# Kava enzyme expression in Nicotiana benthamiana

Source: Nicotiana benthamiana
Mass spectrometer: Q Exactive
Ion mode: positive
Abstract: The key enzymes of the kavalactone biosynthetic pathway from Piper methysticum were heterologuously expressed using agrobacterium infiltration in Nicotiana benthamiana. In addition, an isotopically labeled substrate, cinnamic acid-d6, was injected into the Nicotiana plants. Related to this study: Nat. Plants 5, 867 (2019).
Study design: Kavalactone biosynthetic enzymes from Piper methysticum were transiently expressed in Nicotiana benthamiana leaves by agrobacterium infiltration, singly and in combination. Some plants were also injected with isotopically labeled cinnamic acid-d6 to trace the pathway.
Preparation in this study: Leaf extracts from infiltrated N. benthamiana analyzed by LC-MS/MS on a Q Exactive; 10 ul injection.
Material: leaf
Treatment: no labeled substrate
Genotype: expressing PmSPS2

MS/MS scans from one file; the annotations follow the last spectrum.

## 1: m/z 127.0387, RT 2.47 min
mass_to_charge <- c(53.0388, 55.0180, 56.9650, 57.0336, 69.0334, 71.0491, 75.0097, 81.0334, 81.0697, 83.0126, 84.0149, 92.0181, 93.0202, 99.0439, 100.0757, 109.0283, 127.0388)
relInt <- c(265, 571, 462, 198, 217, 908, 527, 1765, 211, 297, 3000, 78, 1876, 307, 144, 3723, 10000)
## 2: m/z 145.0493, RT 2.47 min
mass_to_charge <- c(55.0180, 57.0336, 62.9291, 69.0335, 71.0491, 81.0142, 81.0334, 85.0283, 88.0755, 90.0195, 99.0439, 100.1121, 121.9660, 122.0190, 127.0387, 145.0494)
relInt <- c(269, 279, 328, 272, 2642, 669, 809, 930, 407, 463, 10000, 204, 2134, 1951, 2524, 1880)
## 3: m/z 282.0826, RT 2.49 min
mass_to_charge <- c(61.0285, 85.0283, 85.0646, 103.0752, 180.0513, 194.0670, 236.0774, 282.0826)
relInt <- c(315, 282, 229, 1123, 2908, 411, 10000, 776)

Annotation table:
1 (127.0387): The ion is C6H7O3+.
Peak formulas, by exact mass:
- 127.0388 = precursor
- 109.0283 = C6H5O2+ loss of H2O
- 99.0439 = C5H7O2+ loss of CO
- 83.0126 = C4H3O2+ loss of C2H4O
- 81.0334 = C5H5O+ loss of CH2O2
- 71.0491 = C4H7O+ loss of C2O2
- 69.0334 = C4H5O+ loss of C2H2O2
- 57.0336 = C3H5O+ loss of C3H2O2
- 55.0180 = C3H3O+ loss of C3H4O2
- 53.0388 = C4H5+ loss of C2H2O3
2 (145.0493): The ion is C6H9O4+.
Peak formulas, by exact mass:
- 145.0494 = precursor
- 127.0387 = C6H7O3+ loss of H2O
- 99.0439 = C5H7O2+ loss of CH2O2
- 85.0283 = C4H5O2+ loss of C2H4O2
- 81.0334 = C5H5O+ loss of CH2O2 + H2O
- 71.0491 = C4H7O+ loss of C2H2O3
3 (282.0826): Best ion formula, uncertain: C10H12N5O5+.
Peak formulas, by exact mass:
- 282.0826 = precursor
- 236.0774 = C9H10N5O3+ loss of CH2O2
- 194.0670 = C7H8N5O2+ loss of C3H4O3
- 180.0513 = C6H6N5O2+
